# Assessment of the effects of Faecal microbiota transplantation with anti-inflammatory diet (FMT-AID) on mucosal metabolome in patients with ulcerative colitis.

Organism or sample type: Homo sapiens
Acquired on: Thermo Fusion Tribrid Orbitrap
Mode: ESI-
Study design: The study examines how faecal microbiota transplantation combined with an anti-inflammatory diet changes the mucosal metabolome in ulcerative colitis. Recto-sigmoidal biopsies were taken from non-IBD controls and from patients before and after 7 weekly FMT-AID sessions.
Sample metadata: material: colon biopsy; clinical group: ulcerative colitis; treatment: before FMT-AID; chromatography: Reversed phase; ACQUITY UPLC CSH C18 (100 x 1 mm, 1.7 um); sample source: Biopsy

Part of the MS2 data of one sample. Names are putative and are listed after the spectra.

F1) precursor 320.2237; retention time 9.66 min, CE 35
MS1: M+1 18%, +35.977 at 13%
[82.0291, 2]  [100.0397, 47][C4H6NO2-]  [102.0554, 24][C4H8NO2-]  [110.0239, 2][C5H4NO2-]  [116.1261, 1]  [140.0435, 1]  [206.9103, 1]  [320.2215, 100][precursor]
F2) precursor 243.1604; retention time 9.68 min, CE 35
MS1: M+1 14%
[118.9658, 2]  [146.9603, 5]  [174.9551, 4]  [181.1588, 58][C12H21O- (loss of CH2O3)]  [199.1693, 1][C12H23O2- (loss of CO2)]  [225.1485, 65][C13H21O3- (loss of H2O)]  [243.1590, 100][precursor]
F3) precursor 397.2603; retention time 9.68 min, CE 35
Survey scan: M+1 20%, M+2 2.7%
[83.0494, 3][C5H7O-]  [85.0287, 2]  [96.9595, 5]  [100.9329, 2]  [102.9329, 7]  [146.9226, 5]  [155.1068, 7][C9H15O2-]  [163.0753, 2]  [167.1067, 3][C10H15O2-]  [169.1220, 2]  [191.1429, 3][C13H19O-]  [192.9278, 4]  [193.1221, 3][C12H17O2-]  [195.1381, 3][C12H19O2-]  [197.1172, 60][C11H17O3-]  [205.1220, 2]  [211.1330, 12][C12H19O3- (loss of C10H18O3)]  [213.1117, 4][C11H17O4- (loss of C11H20O2)]  [221.1169, 3][C13H17O3- (loss of C9H20O3)]  [223.1328, 35][C13H19O3- (loss of C9H18O3)]  [235.1331, 4][C14H19O3- (loss of C8H18O3)]  [279.1863, 2]  [317.2102, 3][C20H29O3- (loss of C2H8O3)]  [329.2321, 2]  [343.2258, 2]  [351.2152, 3][C20H31O5- (loss of C2H6O)]  [379.2472, 4][C22H35O5- (loss of H2O)]  [397.2572, 100][precursor]
F4) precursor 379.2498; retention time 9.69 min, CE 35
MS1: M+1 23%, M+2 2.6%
[95.0497, 2][C6H7O-]  [109.0652, 4][C7H9O-]  [113.0965, 3][C7H13O-]  [123.0808, 4][C8H11O-]  [149.0963, 2][C10H13O-]  [163.1119, 4][C11H15O-]  [188.1197, 3]  [191.1431, 2][C13H19O- (loss of C9H16O4)]  [203.1431, 2][C14H19O- (loss of C8H16O4)]  [205.1588, 2][C14H21O- (loss of C8H14O4)]  [217.1587, 10][C15H21O- (loss of C7H14O4)]  [235.1329, 4][C14H19O3- (loss of C8H16O2)]  [245.1899, 5][C17H25O- (loss of C5H10O4)]  [261.1484, 28][C16H21O3- (loss of C6H14O2)]  [299.2366, 28][C21H31O- (loss of CH4O4)]  [311.1672, 10]  [325.2158, 2][C22H29O2- (loss of 3 H2O)]  [343.2262, 100][C22H31O3- (loss of 2 H2O)]  [361.2368, 15][C22H33O4- (loss of H2O)]  [379.2470, 7][precursor]
F5) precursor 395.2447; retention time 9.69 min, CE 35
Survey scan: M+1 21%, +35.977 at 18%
[69.0339, 1]  [85.0287, 1]  [87.0445, 2][C4H7O2-]  [102.9482, 1]  [135.0654, 13][C5H11O4-]  [146.9377, 2]  [147.0653, 1][C6H11O4-]  [177.0758, 6][C7H13O5-]  [190.9274, 1]  [195.1015, 2][C11H15O3-]  [205.1585, 3][C14H21O- (loss of C8H14O5)]  [221.1172, 1][C13H17O3- (loss of C9H18O3)]  [221.1537, 1]  [233.1901, 1][C16H25O- (loss of C6H10O5)]  [259.1700, 2][C17H23O2- (loss of C5H12O4)]  [263.1641, 1]  [277.1796, 24][C17H25O3- (loss of C5H10O3)]  [377.2318, 1]  [395.2419, 100][precursor]
F6) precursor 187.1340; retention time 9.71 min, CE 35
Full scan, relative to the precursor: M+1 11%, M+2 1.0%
[107.0496, 3]  [139.1120, 5][C9H15O- (loss of CH4O2)]  [141.1276, 100][C9H17O- (loss of CH2O2)]  [169.1222, 3]  [187.1329, 88][precursor]
F7) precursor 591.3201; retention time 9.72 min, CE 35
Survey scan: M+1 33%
[94.0655, 2]  [113.0237, 2]  [120.0811, 35][C8H10N-]  [122.0603, 2]  [122.0970, 3]  [124.0760, 63][C7H10NO-]  [134.0967, 11][C9H12N-]  [136.0759, 2]  [149.0598, 2]  [152.0706, 2]  [163.0390, 4][C9H7O3-]  [164.0707, 2]  [166.0863, 6][C9H12NO2-]  [239.1545, 2]  [242.1414, 2]  [243.1490, 5][C15H19N2O-]  [245.1649, 10][C15H21N2O-]  [253.1699, 14][C17H21N2-]  [255.1490, 2]  [255.1858, 6][C17H23N2-]  [257.1647, 72][C16H21N2O-]  [289.1544, 27][C16H21N2O3-]  [297.1508, 5]  [299.1754, 2]  [378.2532, 8][C24H32N3O-]  [422.2429, 13][C25H32N3O3- (loss of C8H11NO3)]  [466.2326, 29][C26H32N3O5- (loss of C7H11NO)]  [591.3163, 100][precursor]
F8) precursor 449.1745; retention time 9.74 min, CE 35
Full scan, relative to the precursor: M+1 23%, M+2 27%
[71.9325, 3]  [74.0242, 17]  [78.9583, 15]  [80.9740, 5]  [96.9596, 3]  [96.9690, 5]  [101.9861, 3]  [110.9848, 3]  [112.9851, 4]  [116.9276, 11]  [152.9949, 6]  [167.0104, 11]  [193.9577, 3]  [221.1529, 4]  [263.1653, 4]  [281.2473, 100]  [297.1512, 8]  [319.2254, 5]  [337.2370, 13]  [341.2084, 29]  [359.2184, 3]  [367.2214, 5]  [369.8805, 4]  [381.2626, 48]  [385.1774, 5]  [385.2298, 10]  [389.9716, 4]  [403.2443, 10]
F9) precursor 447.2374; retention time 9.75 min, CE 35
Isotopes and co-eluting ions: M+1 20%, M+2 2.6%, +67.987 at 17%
[78.9584, 5]  [100.9330, 5]  [130.9435, 4]  [148.8085, 4]  [149.0002, 4]  [174.9548, 8]  [225.0068, 5]  [235.0944, 6][C11H16NaO4-]  [235.1327, 48][C14H19O3-]  [245.1150, 9][C13H18NaO3-]  [245.1895, 4]  [257.1147, 100][C14H18NaO3- (loss of C9H18O4)]  [261.1479, 6][C16H21O3- (loss of C7H15NaO4)]  [272.1026, 4]  [279.2318, 12][C18H31O2- (loss of C5H5NaO5)]  [283.1295, 5][C16H20NaO3- (loss of C7H16O4)]  [297.1509, 6]  [299.2368, 12][C21H31O- (loss of C2H5NaO6)]  [311.1671, 70]  [343.2264, 37][C22H31O3- (loss of CH5NaO4)]  [361.2370, 24][C22H33O4- (loss of CH3NaO3)]  [365.2078, 18]  [379.1548, 5]  [379.2473, 31][C22H35O5- (loss of CHNaO2)]  [381.2029, 8]  [383.2188, 61][C22H32NaO4- (loss of CH2O2 + H2O)]  [401.2290, 6][C22H34NaO5- (loss of CH2O2)]  [447.2359, 11][precursor]
F10) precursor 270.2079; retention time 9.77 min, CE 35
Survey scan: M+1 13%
[70.0861, 4]  [82.0891, 4]  [83.9302, 30]  [91.0501, 4]  [123.0411, 4]  [124.0393, 3][C6H6NO2- (loss of C9H22O)]  [164.8556, 3]  [169.0850, 3]  [202.1439, 4][C10H20NO3- (loss of C5H8)]  [209.1901, 43][C14H25O- (loss of CH3NO2)]  [226.0656, 7]  [253.1793, 27][C15H25O3- (loss of NH3)]  [270.2061, 100][precursor]
F11) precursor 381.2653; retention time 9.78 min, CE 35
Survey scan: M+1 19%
[83.0496, 2][C5H7O-]  [85.0288, 5][C4H5O2-]  [96.9594, 3]  [99.0807, 2][C6H11O-]  [99.9250, 4]  [100.9328, 2]  [113.0966, 2][C7H13O-]  [139.1123, 2][C9H15O-]  [195.1379, 15][C12H19O2- (loss of C10H18O3)]  [221.1540, 3][C14H21O2- (loss of C8H16O3)]  [235.1326, 4][C14H19O3- (loss of C8H18O2)]  [236.1361, 4]  [237.1383, 7]  [237.1497, 4]  [251.1638, 3][C15H23O3- (loss of C7H14O2)]  [259.1806, 2]  [263.1641, 12][C16H23O3- (loss of C6H14O2)]  [297.1517, 3]  [301.2160, 2][C20H29O2- (loss of C2H8O3)]  [313.1637, 5]  [313.2373, 5][C18H33O4- (loss of C4H4O)]  [317.2114, 2][C20H29O3- (loss of C2H8O2)]  [319.2261, 4][C20H31O3- (loss of C2H6O2)]  [335.2209, 12][C20H31O4- (loss of C2H6O)]  [337.2370, 15][C20H33O4- (loss of C2H4O)]  [345.2426, 33][C22H33O3- (loss of 2 H2O)]  [363.2506, 4][C22H35O4- (loss of H2O)]  [381.2630, 100][precursor]
F12) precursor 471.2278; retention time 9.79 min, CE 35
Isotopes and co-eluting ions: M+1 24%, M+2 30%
[96.9594, 13]  [112.9848, 3]  [205.1584, 5][C14H21O-]  [233.1899, 4]  [277.1795, 92][C17H25O3- (loss of C6H11ClN2O3)]  [335.2215, 3]  [403.2078, 3]  [435.2478, 100][C23H35N2O6- (loss of HCl)]

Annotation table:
F1 (320.2237): C19H30NO3-; most likely C19H31NO3 as [M-H]-. No structure assigned. Class: Benzene and substituted derivatives.
Ranked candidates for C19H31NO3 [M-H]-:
CC(C)(C)c1cc(CCC(=O)NCCO)cc(C(C)(C)C)c1O (0.49)
none of these (0.51)
F2 (243.1604): Putatively Brassylic acid (C13H24O4, [M-H]-): O=C(O)CCCCCCCCCCCC(=O)O In shorthand, FA 13:1;O2. Branching and double-bond position are not determined by this spectrum. Class: Lipids and lipid-like molecules / Fatty Acyls.
F3 (397.2603): C22H37O6-; most likely C22H38O6 as [M-H]-. No structure assigned. Class: Fatty Acyls.
Ranked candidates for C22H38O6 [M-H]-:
CCCCCC(O)C=CC1OC(O)CC(O)C1CC=CCCCCCC(=O)O (0.17)
CCCCCC(O)C=CC1OC(C(O)CC=CCCCCCC(=O)O)CC1O (0.10)
CCCCCC1OC(C(O)C=CC(O)CC=CCCCCCC(=O)O)CC1O (in silico) (0.03)
none of these (0.70)
F4 (379.2498): Neutral formula C22H36O5 ([M-H]-); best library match 1a,1b-dihomo-PGE2 (LMFA03010155), SMILES CCCCCC(O)C=CC1C(O)CC(=O)C1CC=CCCCCCC(=O)O. Belongs to Lipids and lipid-like molecules / Fatty Acyls. May be an in-source fragment of F9.
F5 (395.2447): Ion formula C22H35O6-; adduct and structure open.
F6 (187.1340): Ion formula C10H19O3-; adduct and structure open. Class: Fatty Acyls.
F7 (591.3201): C33H43N4O6-; most likely C33H44N4O6 as [M-H]-. No structure assigned. Class: Tetrapyrroles and derivatives.
Ranked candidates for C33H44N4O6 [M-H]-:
Urobilinogen, CCC1=C(C)C(Cc2[nH]c(Cc3[nH]c(CC4NC(=O)C(C)=C4CC)c(C)c3CCC(=O)O)c(CCC(=O)O)c2C)NC1=O (0.43)
CCC1=C(C)C(Cc2[nH]c(Cc3[nH]c(CC4NC(=O)C(CC)=C4C)c(C)c3CCC(=O)O)c(CCC(=O)O)c2C)NC1=O (0.06)
none of these (0.51)
F8 (449.1745): No annotation.
F9 (447.2374): Ion formula C23H36NaO7-; adduct and structure open. Another ion of the same compound would help confirm this.
F10 (270.2079): C15H28NO3-; most likely C15H29NO3 as [M-H]-. No structure assigned. Class: Fatty Acyls.
Ranked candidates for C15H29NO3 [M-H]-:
15-amino-15-oxopentadecanoic acid, NC(=O)CCCCCCCCCCCCCC(=O)O (in silico) (0.20)
none of these (0.80)
F11 (381.2653): Ion formula C22H37O5-; adduct and structure open. Class: Fatty Acyls.
F12 (471.2278): C23H36ClN2O6-; most likely C23H36N2O6 as [M+Cl]-. No structure assigned. Class: Carboxylic acids and derivatives.
Ranked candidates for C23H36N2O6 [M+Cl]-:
CC(C)(C)c1cc(CCC(=O)OCCNC(=O)C(=O)NCCO)cc(C(C)(C)C)c1O (in silico) (0.21)
none of these (0.79)
